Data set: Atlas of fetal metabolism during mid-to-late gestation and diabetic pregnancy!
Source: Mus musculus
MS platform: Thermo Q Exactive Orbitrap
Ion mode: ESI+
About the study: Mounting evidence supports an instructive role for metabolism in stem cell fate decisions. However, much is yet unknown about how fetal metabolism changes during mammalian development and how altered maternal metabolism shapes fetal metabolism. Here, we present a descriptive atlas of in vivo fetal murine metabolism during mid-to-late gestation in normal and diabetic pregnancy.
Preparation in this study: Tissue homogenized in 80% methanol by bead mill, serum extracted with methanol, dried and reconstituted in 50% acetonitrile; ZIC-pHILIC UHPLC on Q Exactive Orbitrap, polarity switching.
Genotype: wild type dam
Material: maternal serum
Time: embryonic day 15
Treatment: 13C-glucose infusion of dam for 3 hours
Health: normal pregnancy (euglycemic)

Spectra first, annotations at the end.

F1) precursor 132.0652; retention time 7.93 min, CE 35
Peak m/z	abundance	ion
56.0502	0.03
74.0606	0.17	C3H8NO+ (C2H2O2 lost)
85.0482	0.06
86.0516	0.26
86.0602	0.13	C4H8NO+ (CH2O2 lost)
86.0968	0.15
87.0556	0.03
90.0552	1.00	C3H8NO2+ (C2H2O lost)
102.0555	0.06	C4H8NO2+ (CH2O lost)
114.0665	0.04
115.0505	0.03
132.0657	0.20	C5H10NO3+ (precursor)
F2) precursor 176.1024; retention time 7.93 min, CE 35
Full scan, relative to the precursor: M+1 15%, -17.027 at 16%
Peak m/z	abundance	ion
70.0656	0.32	C4H8N+
71.0501	0.03
113.0710	0.64	C5H9N2O+ (CH5NO2 lost)
114.0550	0.10	C5H8NO2+ (CH6N2O lost)
115.0866	0.16	C5H11N2O+ (CH3NO2 lost)
116.0705	0.09	C5H10NO2+ from *CCCC(N)C(=O)O
130.0972	0.10	C5H12N3O+ (CH2O2 lost)
159.0555	0.02
159.0760	1.00	C6H11N2O3+ (NH3 lost)
176.1025	0.20	C6H14N3O3+ (precursor)
F3) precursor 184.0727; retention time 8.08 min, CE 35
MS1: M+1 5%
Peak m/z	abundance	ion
60.0814	0.05	C3H10N+
71.0734	0.01
86.0968	0.36	C5H12N+ (H3PO4 lost)
98.9843	0.01
104.1072	0.01
124.9997	0.29	C2H6O4P+ (C3H9N lost)
184.0729	1.00	C5H15NO4P+ (precursor)
F4) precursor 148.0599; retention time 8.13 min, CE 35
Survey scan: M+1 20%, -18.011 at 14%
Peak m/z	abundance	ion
84.0240	0.02
84.0448	1.00	C4H6NO+ (CH2O2 + H2O lost)
85.0481	0.05
102.0551	0.42	C4H8NO2+ (CH2O2 lost)
130.0496	0.40	C5H8NO3+ (H2O lost)
131.0529	0.09
148.0601	0.15	C5H10NO4+ (precursor)
F5) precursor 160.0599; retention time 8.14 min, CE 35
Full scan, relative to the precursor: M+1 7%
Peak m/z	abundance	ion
60.0450	0.05	C2H6NO+
70.0657	0.51	C4H8N+ (C2H2O4 lost)
71.0689	0.34
74.0604	0.12	C3H8NO+ (C3H2O3 lost)
86.0603	0.31	C4H8NO+ (C2H2O3 lost)
87.0640	0.03
88.0396	0.23	C3H6NO2+ (C3H4O2 lost)
102.0551	0.11	C4H8NO2+ (C2H2O2 lost)
104.0707	0.05	C4H10NO2+ (C2O2 lost)
113.0709	0.10
114.0550	0.41	C5H8NO2+ (CH2O2 lost)
114.0743	0.74
114.1097	0.02
115.0582	0.15
115.0866	0.02
116.0902	0.03
132.0255	0.02
132.0652	1.00	C5H10NO3+ (CO lost)
142.0864	0.03
160.0600	0.23	C6H10NO4+ (precursor)
F6) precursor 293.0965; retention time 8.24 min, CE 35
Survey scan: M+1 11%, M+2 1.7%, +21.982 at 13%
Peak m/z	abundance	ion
74.0606	0.02	C3H8NO+
86.0604	0.05	C4H8NO+
88.0397	0.06	C3H6NO2+
102.0551	0.02	C4H8NO2+
114.0550	0.10	C5H8NO2+
132.0653	0.93	C5H10NO3+
160.0600	1.00	C6H10NO4+ from *CCN(CC(=O)O)CC(=O)O
F7) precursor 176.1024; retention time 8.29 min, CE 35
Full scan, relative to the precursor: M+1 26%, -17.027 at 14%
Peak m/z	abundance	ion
70.0657	0.34	C4H8N+
113.0710	0.62	C5H9N2O+ (CH5NO2 lost)
114.0550	0.11	C5H8NO2+ (CH6N2O lost)
115.0866	0.14	C5H11N2O+ (CH3NO2 lost)
116.0708	0.10	C5H10NO2+ from *CCCC(N)C(=O)O
141.0661	0.02	C6H9N2O2+ (H2O + NH3 lost)
159.0550	0.03
159.0760	1.00	C6H11N2O3+ (NH3 lost)
176.1030	0.03	C6H14N3O3+ (precursor)
F8) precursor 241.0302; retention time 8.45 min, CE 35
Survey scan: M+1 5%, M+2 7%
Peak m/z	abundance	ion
74.0063	0.08	C2H4NS+
74.0241	0.37	C2H4NO2+
120.0113	1.00	C3H6NO2S+
122.0269	0.55	C3H8NO2S+
136.9723	0.02	C3H5O2S2+
151.9831	0.97	C3H6NO2S2+ (C3H7NO2 lost)
153.9992	0.05	C3H8NO2S2+ (C3H5NO2 lost)
171.1122	0.05
177.9982	0.04	C5H8NO2S2+ (CH5NO2 lost)
195.0250	0.05	C5H11N2O2S2+ (CH2O2 lost)
241.0303	0.05	C6H13N2O4S2+ (precursor)
F9) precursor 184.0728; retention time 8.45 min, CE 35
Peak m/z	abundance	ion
75.8905	0.07
86.0969	0.45	C5H12N+ (H3PO4 lost)
125.0000	0.34	C2H6O4P+ (C3H9N lost)
184.0729	1.00	C5H15NO4P+ (precursor)
F10) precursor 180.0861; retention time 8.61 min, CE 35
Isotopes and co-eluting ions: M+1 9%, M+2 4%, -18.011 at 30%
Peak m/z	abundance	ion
51.9164	0.14
74.0243	0.21	C2H4NO2+
85.0288	0.31	C4H5O2+ (C2H9NO3 lost)
97.0289	0.36	C5H5O2+ (CH9NO3 lost)
98.0604	0.72	C5H8NO+ (CH6O4 lost)
99.0442	1.00	C5H7O2+ (CH7NO3 lost)
116.0707	0.38	C5H10NO2+ (CH2O2 + H2O lost)
117.0548	0.76	C5H9O3+ (CH5NO2 lost)
134.0809	0.36	C5H12NO3+ (CH2O2 lost)
144.0654	0.35	C6H10NO3+ (2 H2O lost)
180.0865	0.75	C6H14NO5+ (precursor)
F11) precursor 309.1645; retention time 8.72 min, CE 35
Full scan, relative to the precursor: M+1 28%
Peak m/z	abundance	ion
62.9865	0.02
76.0221	0.04
81.0342	0.05	C5H5O+
82.0657	0.10	C5H8N+
84.0590	0.02
84.0811	0.79	C5H10N+
85.0289	0.10	C4H5O2+
96.0450	0.03	C5H6NO+
97.0288	0.03	C5H5O2+
112.9334	0.03
126.0906	0.03
127.0385	0.06	C6H7O3+
128.0704	1.00	C6H10NO2+
128.1077	0.03
130.0860	0.72	C6H12NO2+
147.1124	0.25	C6H15N2O2+
172.0968	0.04
189.1227	0.12
192.1026	0.03	C11H14NO2+
194.1184	0.03	C11H16NO2+
210.1110	0.03	C11H16NO3+ (CH9NO4 lost)
212.1275	0.12	C11H18NO3+ (CH7NO4 lost)
214.0742	0.03
225.1227	0.19	C11H17N2O3+ (CH8O4 lost)
228.1243	0.03
255.1348	0.03	C12H19N2O4+ (3 H2O lost)
256.1176	0.11
273.1435	0.11	C12H21N2O5+ (2 H2O lost)
F12) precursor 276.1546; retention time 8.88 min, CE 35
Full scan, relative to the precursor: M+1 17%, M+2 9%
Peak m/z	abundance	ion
84.0450	0.13	C4H6NO+
84.0812	0.87	C5H10N+
130.0494	0.20	C5H8NO3+
130.0861	1.00	C6H12NO2+
147.1129	0.40	C6H15N2O2+
149.1084	0.03
161.0956	0.05
167.1175	0.29	C9H15N2O+
213.1232	0.25	C10H17N2O3+ (CH5NO2 lost)
214.1066	0.05	C10H16NO4+ (CH6N2O lost)
233.1905	0.12
234.1847	0.50
257.9079	0.04
259.1277	0.19	C11H19N2O5+ (NH3 lost)

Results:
F1 (132.0652): Likely formula C5H9NO3 ([M+H]+, ion C5H10NO3+). Likely class: Carboxylic acids and derivatives.
Candidates for C5H9NO3 [M+H]+, with the chance of each: N-acetylalanine, CC(=O)NC(C)C(=O)O: 50% | other: 50%
F2 (176.1024): C6H13N3O3, seen as [M+H]+. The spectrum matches Citrulline, NC(=O)NCCCC(N)C(=O)O (MSI level 2). Belongs to Organic acids and derivatives / Carboxylic acids and derivatives.
F3 (184.0727): Ion formula C5H15NO4P+; adduct and structure open. Confidence 1.00.
F4 (148.0599): C5H9NO4, seen as [M+H]+. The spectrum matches glutamic acid, C(CC(N)C(=O)O)C(=O)O (MSI level 2).
F5 (160.0599): Ion formula C6H10NO4+; adduct and structure open. Likely class: Carboxylic acids and derivatives. Confidence 0.98.
Candidates, with the chance of each: N-(2-hydroxyethyl)iminodiacetic acid, O=C(O)CN(CCO)CC(=O)O as [M+H-H2O]+: 30% | 2-(2-oxomorpholin-4-yl)acetic acid, O=C(O)CN1CCOC(=O)C1 as [M+H]+: 5% | 2-[(2-oxooxolan-3-yl)amino]acetic acid, O=C(O)CNC1CCOC1=O as [M+H]+: 3% | other: 62%
F6 (293.0965): Neutral formula C10H16N2O8 ([M+H]+); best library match EDTA, SMILES O=C(O)CN(CCN(CC(=O)O)CC(=O)O)CC(=O)O.
F7 (176.1024): C6H13N3O3, seen as [M+H]+. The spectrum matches Citrulline, NC(=O)NCCCC(N)C(=O)O (MSI level 2).
F8 (241.0302): Level 2: Cystine | C6H12N2O4S2 | [M+H]+ | NC(CSSCC(N)C(=O)O)C(=O)O
F9 (184.0728): Ion formula C5H15NO4P+; adduct and structure open.
F10 (180.0861): Likely formula C6H13NO5 ([M+H]+, ion C6H14NO5+). Confidence 0.95.
F11 (309.1645): [M+H]+ of C12H24N2O7. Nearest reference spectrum fructosyl-lysine, NC(CCCCNCC(=O)C(O)C(O)C(O)CO)C(=O)O; the fit is partial, so an isomer is as likely.
F12 (276.1546): NC(CCCCNC(=O)CCC(N)C(=O)O)C(=O)O or a close isomer (C11H21N3O5, [M+H]+). Likely class: Carboxylic acids and derivatives.
Candidates for C11H21N3O5 [M+H]+, with the chance of each: NC(CCCCNC(=O)CCC(N)C(=O)O)C(=O)O: 18% | gamma-Glutamyllysine, NCCCCC(NC(=O)CCC(N)C(=O)O)C(=O)O: 18% | other: 64%
